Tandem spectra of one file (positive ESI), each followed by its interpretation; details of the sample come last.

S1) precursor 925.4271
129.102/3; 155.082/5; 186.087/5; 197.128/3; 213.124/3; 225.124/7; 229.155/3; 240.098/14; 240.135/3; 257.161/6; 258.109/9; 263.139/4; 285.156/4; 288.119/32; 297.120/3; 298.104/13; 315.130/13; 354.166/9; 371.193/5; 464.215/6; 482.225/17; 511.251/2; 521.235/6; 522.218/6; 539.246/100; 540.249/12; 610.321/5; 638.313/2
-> Unassigned. Retention time: 2.7 min.

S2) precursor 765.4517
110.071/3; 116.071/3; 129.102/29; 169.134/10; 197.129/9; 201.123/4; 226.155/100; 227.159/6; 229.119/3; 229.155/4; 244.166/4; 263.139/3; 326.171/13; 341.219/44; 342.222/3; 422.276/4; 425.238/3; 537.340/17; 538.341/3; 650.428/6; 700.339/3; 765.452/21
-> C36H61N8O10+; most likely C36H60N8O10 as [M+H]+. No structure assigned. Retention time: 2.7 min.
Fragment ions: 169.134 = C9H17N2O+; 197.129 = C10H17N2O2+; 226.155 = C11H20N3O2+; 244.166 = C11H22N3O3+; 765.452 = C36H61N8O10+ precursor

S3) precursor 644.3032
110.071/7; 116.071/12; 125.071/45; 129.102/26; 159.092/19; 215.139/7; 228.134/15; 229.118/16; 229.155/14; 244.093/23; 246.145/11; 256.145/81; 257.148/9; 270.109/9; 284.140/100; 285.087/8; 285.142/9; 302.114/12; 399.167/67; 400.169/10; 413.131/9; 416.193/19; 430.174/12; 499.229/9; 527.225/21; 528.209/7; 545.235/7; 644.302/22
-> C30H42N7O9+; most likely C30H41N7O9 as [M+H]+. No structure assigned. Retention time: 2.7 min.
Chance of each structure for C30H41N7O9 [M+H]+: CC(C)C(NC(=O)C(CCC(N)=O)NC(=O)C(CC(=O)O)NC(=O)C(Cc1c[nH]c2ccccc12)NC(=O)C1CCCN1)C(=O)O (in silico), p=0.21; not listed, p=0.79
Fragment ions: 110.071 = C5H8N3+; 116.071 = C5H10NO2+; 125.071 = C6H9N2O+; 159.092 = C10H11N2+; 215.139 = C10H19N2O3+; 228.134 = C10H18N3O3+; 229.118 = C10H17N2O4+; 229.155 = C11H21N2O3+; 246.145 = C10H20N3O4+; 256.145 = C15H18N3O+; 284.140 = C16H18N3O2+; 413.131 = C16H21N4O9+; 499.229 = C24H31N6O6+; 527.225 = C25H31N6O7+; 528.209 = C25H30N5O8+; 545.235 = C25H33N6O8+ loss of C5H9NO; 644.302 = C30H42N7O9+ precursor

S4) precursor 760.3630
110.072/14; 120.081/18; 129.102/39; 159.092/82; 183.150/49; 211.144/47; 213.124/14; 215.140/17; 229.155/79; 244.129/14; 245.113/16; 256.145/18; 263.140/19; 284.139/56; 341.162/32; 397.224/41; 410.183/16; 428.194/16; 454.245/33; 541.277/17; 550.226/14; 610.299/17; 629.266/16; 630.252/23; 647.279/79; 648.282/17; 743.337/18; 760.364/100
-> C34H50N9O11+; most likely C34H49N9O11 as [M+H]+. No structure assigned. Retention time: 2.7 min.
Fragment ions: 110.072 = C5H8N3+; 120.081 = C8H10N+; 159.092 = C10H11N2+; 183.150 = C10H19N2O+; 211.144 = C11H19N2O2+; 213.124 = C10H17N2O3+; 215.140 = C10H19N2O3+; 229.155 = C11H21N2O3+; 244.129 = C10H18N3O4+; 256.145 = C15H18N3O+; 263.140 = C14H19N2O3+; 284.139 = C16H18N3O2+; 341.162 = C18H21N4O3+; 629.266 = C28H37N8O9+; 630.252 = C28H36N7O10+; 743.337 = C34H47N8O11+ loss of NH3; 760.364 = C34H50N9O11+ precursor

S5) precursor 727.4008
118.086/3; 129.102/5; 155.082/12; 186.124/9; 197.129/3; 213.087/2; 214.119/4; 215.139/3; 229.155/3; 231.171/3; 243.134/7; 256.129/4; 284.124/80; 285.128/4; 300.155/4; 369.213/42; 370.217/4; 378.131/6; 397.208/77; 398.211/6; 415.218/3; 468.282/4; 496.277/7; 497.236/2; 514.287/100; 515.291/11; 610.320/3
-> C32H55N8O11+; most likely C32H54N8O11 as [M+H]+. No structure assigned. Retention time: 2.7 min.
Chance of each structure for C32H54N8O11 [M+H]+: CCC(C)C(NC(=O)C(CCC(=O)O)NC(=O)CNC(=O)C1CCCN1C(=O)C(NC(=O)C(N)CC(N)=O)C(C)C)C(=O)NC(C(=O)O)C(C)C (in silico), p=0.08; CC(C)CC(NC(=O)C(CCC(=O)O)NC(=O)CNC(=O)C1CCCN1C(=O)C(NC(=O)C(N)CC(N)=O)C(C)C)C(=O)NC(C(=O)O)C(C)C (in silico), p=0.03; not listed, p=0.89
Fragment ions: 155.082 = C7H11N2O2+; 186.124 = C8H16N3O2+; 214.119 = C9H16N3O3+; 514.287 = C23H40N5O8+

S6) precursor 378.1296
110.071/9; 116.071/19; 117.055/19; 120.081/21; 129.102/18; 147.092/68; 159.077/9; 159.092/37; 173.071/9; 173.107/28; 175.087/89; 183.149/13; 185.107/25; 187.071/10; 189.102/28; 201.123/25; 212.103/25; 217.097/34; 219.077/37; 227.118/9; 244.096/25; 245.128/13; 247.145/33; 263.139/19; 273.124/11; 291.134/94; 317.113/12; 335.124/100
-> Composition C17H20N3O7+; not identified further. This ion alone may not settle the call. Retention time: 2.8 min.
Fragment ions: 110.071 = C5H8N3+; 116.071 = C5H10NO2+; 117.055 = C5H9O3+; 120.081 = C8H10N+; 147.092 = C9H11N2+; 159.077 = C6H11N2O3+; 159.092 = C10H11N2+; 173.071 = C10H9N2O+; 173.107 = C11H13N2+; 175.087 = C10H11N2O+; 185.107 = C12H13N2+; 187.071 = C7H11N2O4+; 189.102 = C11H13N2O+; 212.103 = C9H14N3O3+; 217.097 = C12H13N2O2+; 219.077 = C11H11N2O3+; 227.118 = C14H15N2O+; 244.096 = C14H14NO3+; 245.128 = C14H17N2O2+; 247.145 = C14H19N2O2+; 263.139 = C14H19N2O3+; 273.124 = C15H17N2O3+; 291.134 = C15H19N2O4+ loss of C2HNO3; 317.113 = C16H17N2O5+ loss of CH3NO2; 335.124 = C16H19N2O6+ loss of HNCO

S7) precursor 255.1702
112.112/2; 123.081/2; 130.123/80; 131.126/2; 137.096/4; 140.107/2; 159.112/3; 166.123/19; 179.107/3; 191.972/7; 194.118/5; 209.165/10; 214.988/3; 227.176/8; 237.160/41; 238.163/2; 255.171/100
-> C13H23N2O3+; most likely C13H22N2O3 as [M+H]+. No structure assigned. Class: Carboxylic acids and derivatives. Retention time: 2.8 min.
Fragment ions: 130.123 = C7H16NO+; 137.096 = C9H13O+; 166.123 = C10H16NO+ loss of C3H7NO2; 194.118 = C11H16NO2+ loss of C2H7NO; 209.165 = C12H21N2O+ loss of CH2O2; 227.176 = C12H23N2O2+ loss of CO; 237.160 = C13H21N2O2+ loss of H2O; 255.171 = C13H23N2O3+ precursor

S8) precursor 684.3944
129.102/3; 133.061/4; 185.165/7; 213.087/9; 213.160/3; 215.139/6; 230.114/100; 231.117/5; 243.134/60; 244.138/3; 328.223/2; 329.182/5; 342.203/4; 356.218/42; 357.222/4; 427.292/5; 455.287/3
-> C31H54N7O10+; most likely C31H53N7O10 as [M+H]+. No structure assigned. Class: Carboxylic acids and derivatives. Retention time: 2.8 min.
Fragment ions: 185.165 = C10H21N2O+; 213.087 = C9H13N2O4+; 215.139 = C10H19N2O3+

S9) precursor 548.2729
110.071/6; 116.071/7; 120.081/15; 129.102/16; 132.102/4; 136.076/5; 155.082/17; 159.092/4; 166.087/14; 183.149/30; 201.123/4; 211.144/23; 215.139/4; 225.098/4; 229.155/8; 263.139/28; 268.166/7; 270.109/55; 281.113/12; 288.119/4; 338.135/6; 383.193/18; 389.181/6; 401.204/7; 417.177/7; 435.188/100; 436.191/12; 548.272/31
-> C26H38N5O8+; most likely C26H37N5O8 as [M+H]+. No structure assigned. Class: Polypeptides. Retention time: 2.8 min.
Fragment ions: 110.071 = C5H8N3+; 116.071 = C5H10NO2+; 120.081 = C8H10N+; 136.076 = C8H10NO+; 155.082 = C7H11N2O2+; 166.087 = C9H12NO2+; 183.149 = C10H19N2O+; 211.144 = C11H19N2O2+; 215.139 = C10H19N2O3+; 225.098 = C9H13N4O3+; 229.155 = C11H21N2O3+; 263.139 = C14H19N2O3+; 268.166 = C13H22N3O3+; 270.109 = C11H16N3O5+; 281.113 = C13H17N2O5+; 288.119 = C11H18N3O6+; 338.135 = C15H20N3O6+; 383.193 = C17H27N4O6+; 389.181 = C19H25N4O5+; 401.204 = C17H29N4O7+; 417.177 = C20H25N4O6+; 435.188 = C20H27N4O7+; 548.272 = C26H38N5O8+ precursor

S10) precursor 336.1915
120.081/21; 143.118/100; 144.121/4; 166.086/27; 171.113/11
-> C17H26N3O4+; most likely C17H25N3O4 as [M+H]+. No structure assigned. Retention time: 2.8 min.
Chance of each structure for C17H25N3O4 [M+H]+: Gly-Leu-Phe, CC(C)CC(NC(=O)CN)C(=O)NC(Cc1ccccc1)C(=O)O, p=0.13; Leu-Gly-Phe, CC(C)CC(N)C(=O)NCC(=O)NC(Cc1ccccc1)C(=O)O, p=0.05; Val-Ala-Phe, CC(NC(=O)C(N)C(C)C)C(=O)NC(Cc1ccccc1)C(=O)O, p=0.04; not listed, p=0.78
Fragment ions: 120.081 = C8H10N+; 143.118 = C7H15N2O+; 166.086 = C9H12NO2+; 171.113 = C8H15N2O2+

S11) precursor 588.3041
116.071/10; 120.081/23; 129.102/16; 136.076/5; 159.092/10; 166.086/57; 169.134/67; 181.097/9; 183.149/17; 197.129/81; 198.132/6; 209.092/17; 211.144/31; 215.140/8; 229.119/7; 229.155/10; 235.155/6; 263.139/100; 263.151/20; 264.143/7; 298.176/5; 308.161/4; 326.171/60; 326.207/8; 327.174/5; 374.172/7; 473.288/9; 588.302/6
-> C29H42N5O8+; most likely C29H41N5O8 as [M+H]+. No structure assigned. Retention time: 2.9 min.
Chance of each structure for C29H41N5O8 [M+H]+: CC(C)C(NC(=O)C1CCCN1)C(=O)NC(CCC(=O)O)C(=O)N1CCCC1C(=O)NC(Cc1ccccc1)C(=O)O, p=0.49; not listed, p=0.51
Fragment ions: 116.071 = C5H10NO2+; 120.081 = C8H10N+; 136.076 = C8H10NO+; 159.092 = C10H11N2+; 166.086 = C9H12NO2+; 169.134 = C9H17N2O+; 181.097 = C9H13N2O2+; 183.149 = C10H19N2O+; 197.129 = C10H17N2O2+; 209.092 = C10H13N2O3+; 211.144 = C11H19N2O2+; 215.140 = C10H19N2O3+; 229.119 = C10H17N2O4+; 229.155 = C11H21N2O3+; 235.155 = C12H19N4O+; 263.139 = C14H19N2O3+; 263.151 = C13H19N4O2+; 298.176 = C14H24N3O4+; 308.161 = C15H22N3O4+; 326.171 = C15H24N3O5+; 326.207 = C16H28N3O4+; 588.302 = C29H42N5O8+ precursor

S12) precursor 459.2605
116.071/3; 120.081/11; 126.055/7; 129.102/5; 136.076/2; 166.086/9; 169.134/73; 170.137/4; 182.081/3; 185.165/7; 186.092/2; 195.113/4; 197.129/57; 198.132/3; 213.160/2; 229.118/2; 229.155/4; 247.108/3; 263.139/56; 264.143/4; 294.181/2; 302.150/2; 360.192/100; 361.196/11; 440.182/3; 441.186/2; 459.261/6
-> C24H35N4O5+; most likely C24H34N4O5 as [M+H]+. No structure assigned. Retention time: 2.9 min.
Chance of each structure for C24H34N4O5 [M+H]+: CC(C)C(N)C(=O)N1CCCC1C(=O)N1CCCC1C(=O)NC(Cc1ccccc1)C(=O)O (in silico), p=0.23; not listed, p=0.77
Fragment ions: 120.081 = C8H10N+; 126.055 = C6H8NO2+; 166.086 = C9H12NO2+; 169.134 = C9H17N2O+; 185.165 = C10H21N2O+; 195.113 = C10H15N2O2+; 197.129 = C10H17N2O2+; 263.139 = C14H19N2O3+; 360.192 = C19H26N3O4+ loss of C5H9NO; 459.261 = C24H35N4O5+ precursor

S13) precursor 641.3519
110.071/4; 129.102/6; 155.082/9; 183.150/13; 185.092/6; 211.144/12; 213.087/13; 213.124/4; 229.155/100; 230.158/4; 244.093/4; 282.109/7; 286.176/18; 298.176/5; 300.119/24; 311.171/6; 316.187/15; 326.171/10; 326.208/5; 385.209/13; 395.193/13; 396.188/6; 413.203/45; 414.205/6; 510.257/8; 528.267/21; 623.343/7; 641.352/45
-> C29H49N6O10+; most likely C29H48N6O10 as [M+H]+. No structure assigned. Retention time: 2.9 min.
Fragment ions: 110.071 = C5H8N3+; 155.082 = C7H11N2O2+; 183.150 = C10H19N2O+; 185.092 = C8H13N2O3+; 211.144 = C11H19N2O2+; 213.087 = C9H13N2O4+; 213.124 = C10H17N2O3+; 229.155 = C11H21N2O3+; 244.093 = C9H14N3O5+; 282.109 = C12H16N3O5+; 286.176 = C13H24N3O4+; 298.176 = C14H24N3O4+; 300.119 = C12H18N3O6+; 316.187 = C14H26N3O5+; 326.171 = C15H24N3O5+; 326.208 = C16H28N3O4+; 413.203 = C18H29N4O7+; 510.257 = C23H36N5O8+; 528.267 = C23H38N5O9+; 623.343 = C29H47N6O9+ loss of H2O; 641.352 = C29H49N6O10+ precursor

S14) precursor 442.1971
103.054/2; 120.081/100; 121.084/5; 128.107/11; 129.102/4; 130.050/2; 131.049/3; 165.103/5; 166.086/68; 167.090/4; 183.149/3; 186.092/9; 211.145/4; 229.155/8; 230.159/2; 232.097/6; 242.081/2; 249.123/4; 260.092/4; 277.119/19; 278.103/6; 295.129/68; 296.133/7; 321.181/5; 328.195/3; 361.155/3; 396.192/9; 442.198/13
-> C23H28N3O6+; most likely C23H27N3O6 as [M+H]+. No structure assigned. Class: Carboxylic acids and derivatives. Retention time: 2.9 min.
Chance of each structure for C23H27N3O6 [M+H]+: NC(Cc1ccccc1)C(=O)NC(CCC(=O)NC(Cc1ccccc1)C(=O)O)C(=O)O (in silico), p=0.16; Phe-Glu-Phe, NC(Cc1ccccc1)C(=O)NC(CCC(=O)O)C(=O)NC(Cc1ccccc1)C(=O)O, p=0.07; not listed, p=0.77
Fragment ions: 120.081 = C8H10N+; 128.107 = C7H14NO+; 165.103 = C9H13N2O+; 166.086 = C9H12NO2+; 186.092 = C12H12NO+; 229.155 = C11H21N2O3+; 232.097 = C13H14NO3+; 249.123 = C13H17N2O3+; 260.092 = C14H14NO4+; 277.119 = C14H17N2O4+; 278.103 = C14H16NO5+; 295.129 = C14H19N2O5+; 321.181 = C17H25N2O4+; 396.192 = C22H26N3O4+ loss of CH2O2; 442.198 = C23H28N3O6+ precursor

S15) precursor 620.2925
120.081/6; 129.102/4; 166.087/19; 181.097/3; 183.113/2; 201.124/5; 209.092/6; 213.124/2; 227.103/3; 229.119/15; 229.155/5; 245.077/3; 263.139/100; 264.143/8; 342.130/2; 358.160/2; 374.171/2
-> Composition C29H42N5O10+; not identified further. Retention time: 2.9 min.
Fragment ions: 120.081 = C8H10N+; 166.087 = C9H12NO2+; 201.124 = C9H17N2O3+; 209.092 = C10H13N2O3+; 229.119 = C10H17N2O4+; 229.155 = C11H21N2O3+; 263.139 = C14H19N2O3+

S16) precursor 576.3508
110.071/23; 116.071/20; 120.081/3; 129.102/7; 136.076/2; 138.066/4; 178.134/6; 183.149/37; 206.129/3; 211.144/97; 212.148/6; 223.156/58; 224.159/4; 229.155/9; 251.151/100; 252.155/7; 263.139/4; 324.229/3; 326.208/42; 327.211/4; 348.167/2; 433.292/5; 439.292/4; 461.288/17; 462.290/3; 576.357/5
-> C28H46N7O6+; most likely C28H45N7O6 as [M+H]+. No structure assigned. Retention time: 2.9 min.
Chance of each structure for C28H45N7O6 [M+H]+: CC(C)CC(NC(=O)C1CCCN1C(=O)C(CC(C)C)NC(=O)C(N)Cc1cnc[nH]1)C(=O)N1CCCC1C(=O)O, p=0.13; CCC(C)C(NC(=O)C1CCCN1C(=O)C(NC(=O)C(N)Cc1cnc[nH]1)C(C)CC)C(=O)N1CCCC1C(=O)O (in silico), p=0.04; CCC(C)C(NC(=O)C(N)Cc1cnc[nH]1)C(=O)N1CCCC1C(=O)NC(CC(C)C)C(=O)N1CCCC1C(=O)O (in silico), p=0.03; not listed, p=0.80
Fragment ions: 110.071 = C5H8N3+; 116.071 = C5H10NO2+; 178.134 = C10H16N3+; 183.149 = C10H19N2O+; 211.144 = C11H19N2O2+; 223.156 = C11H19N4O+; 229.155 = C11H21N2O3+; 251.151 = C12H19N4O2+; 433.292 = C22H37N6O3+; 576.357 = C28H46N7O6+ precursor

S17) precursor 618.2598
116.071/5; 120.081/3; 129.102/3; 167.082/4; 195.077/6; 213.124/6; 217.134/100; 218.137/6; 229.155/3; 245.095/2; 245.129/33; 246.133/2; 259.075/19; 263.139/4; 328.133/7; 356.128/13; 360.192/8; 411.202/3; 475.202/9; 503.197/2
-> C29H40N5O8S+; most likely C29H39N5O8S as [M+H]+. No structure assigned. Retention time: 3.0 min.
Chance of each structure for C29H39N5O8S [M+H]+: CS(=O)CCC(NC(=O)C1CCC(=O)N1)C(=O)N1CCCC1C(=O)NC(Cc1ccccc1)C(=O)N1CCCC1C(=O)O (in silico), p=0.14; not listed, p=0.86
Fragment ions: 116.071 = C5H10NO2+; 195.077 = C9H11N2O3+; 213.124 = C10H17N2O3+; 217.134 = C13H17N2O+; 245.129 = C14H17N2O2+; 356.128 = C15H22N3O5S+; 475.202 = C23H31N4O5S+

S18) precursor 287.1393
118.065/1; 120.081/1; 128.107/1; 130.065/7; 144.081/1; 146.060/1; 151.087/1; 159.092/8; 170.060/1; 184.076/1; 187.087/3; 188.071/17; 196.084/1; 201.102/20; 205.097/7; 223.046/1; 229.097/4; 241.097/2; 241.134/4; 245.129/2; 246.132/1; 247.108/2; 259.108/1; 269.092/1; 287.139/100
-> C16H19N2O3+; most likely C16H18N2O3 as [M+H]+. No structure assigned. Retention time: 3.0 min.
Fragment ions: 120.081 = C8H10N+; 128.107 = C7H14NO+; 130.065 = C9H8N+; 146.060 = C9H8NO+; 151.087 = C8H11N2O+; 159.092 = C10H11N2+; 170.060 = C11H8NO+; 187.087 = C11H11N2O+; 188.071 = C11H10NO2+ loss of C5H9NO; 201.102 = C12H13N2O+ loss of C4H6O2; 205.097 = C11H13N2O2+ loss of C5H6O; 229.097 = C13H13N2O2+ loss of C3H6O; 241.097 = C14H13N2O2+ loss of C2H6O; 241.134 = C15H17N2O+ loss of CH2O2; 245.129 = C14H17N2O2+ loss of C2H2O; 247.108 = C13H15N2O3+ loss of C3H4; 287.139 = C16H19N2O3+ precursor

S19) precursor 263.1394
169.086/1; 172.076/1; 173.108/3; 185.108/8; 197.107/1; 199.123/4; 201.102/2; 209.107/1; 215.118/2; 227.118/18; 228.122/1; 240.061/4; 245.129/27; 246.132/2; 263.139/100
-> Composition C14H19N2O3+; not identified further. Possibly formed in the source. Retention time: 3.0 min.
Fragment ions: 169.086 = C9H13O3+ loss of C5H6N2; 173.108 = C11H13N2+ loss of C3H6O3; 185.108 = C12H13N2+ loss of C2H6O3; 197.107 = C13H13N2+ loss of CH6O3; 199.123 = C13H15N2+ loss of CH2O2 + H2O; 201.102 = C12H13N2O+ loss of C2H6O2; 215.118 = C13H15N2O+ loss of CH4O2; 227.118 = C14H15N2O+ loss of 2 H2O; 245.129 = C14H17N2O2+ loss of H2O; 263.139 = C14H19N2O3+ precursor

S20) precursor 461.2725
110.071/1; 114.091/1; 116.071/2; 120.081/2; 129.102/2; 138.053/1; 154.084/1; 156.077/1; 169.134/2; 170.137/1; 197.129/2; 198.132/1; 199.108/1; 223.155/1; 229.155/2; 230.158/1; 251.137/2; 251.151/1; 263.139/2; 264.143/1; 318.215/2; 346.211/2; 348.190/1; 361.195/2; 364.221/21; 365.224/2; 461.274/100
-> C22H38N4NaO5+; most likely C22H38N4O5 as [M+Na]+. No structure assigned. Class: Polypeptides. Retention time: 3.0 min.
Fragment ions: 110.071 = C5H8N3+; 116.071 = C5H10NO2+; 120.081 = C8H10N+; 138.053 = C5H9NNaO2+; 169.134 = C9H17N2O+; 197.129 = C10H17N2O2+; 229.155 = C11H21N2O3+; 251.137 = C11H20N2NaO3+; 263.139 = C14H19N2O3+; 318.215 = C16H29N3NaO2+; 364.221 = C17H31N3NaO4+ loss of C5H7NO; 461.274 = C22H38N4NaO5+ precursor

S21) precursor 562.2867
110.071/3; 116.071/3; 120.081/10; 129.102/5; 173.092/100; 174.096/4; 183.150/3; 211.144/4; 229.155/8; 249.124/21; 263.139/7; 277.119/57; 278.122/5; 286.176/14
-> Composition C27H40N5O8+; not identified further. Retention time: 3.1 min.
Fragment ions: 120.081 = C8H10N+; 173.092 = C7H13N2O3+; 211.144 = C11H19N2O2+; 229.155 = C11H21N2O3+; 249.124 = C13H17N2O3+; 263.139 = C14H19N2O3+; 277.119 = C14H17N2O4+; 286.176 = C13H24N3O4+

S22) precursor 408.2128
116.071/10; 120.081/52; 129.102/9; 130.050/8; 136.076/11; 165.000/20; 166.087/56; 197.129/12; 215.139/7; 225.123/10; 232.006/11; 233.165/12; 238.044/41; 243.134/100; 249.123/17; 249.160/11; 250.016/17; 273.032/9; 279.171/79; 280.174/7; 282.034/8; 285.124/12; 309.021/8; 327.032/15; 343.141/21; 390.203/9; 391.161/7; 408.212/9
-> C20H30N3O6+; most likely C20H29N3O6 as [M+H]+. No structure assigned. Retention time: 3.1 min.
Fragment ions: 116.071 = C5H10NO2+; 120.081 = C8H10N+; 130.050 = C5H8NO3+; 136.076 = C8H10NO+; 166.087 = C9H12NO2+; 197.129 = C10H17N2O2+; 215.139 = C10H19N2O3+; 225.123 = C11H17N2O3+; 233.165 = C14H21N2O+; 243.134 = C11H19N2O4+; 249.123 = C13H17N2O3+; 249.160 = C14H21N2O2+; 279.171 = C15H23N2O3+; 343.141 = C19H21NO5+•; 390.203 = C20H28N3O5+ loss of H2O; 408.212 = C20H30N3O6+ precursor

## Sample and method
Source: Streptomyces sp.
Acquired on: Q Exactive
Time: 14 days
Medium: ISP-2 agar
Extract: methanol
Material: culture extract
Method: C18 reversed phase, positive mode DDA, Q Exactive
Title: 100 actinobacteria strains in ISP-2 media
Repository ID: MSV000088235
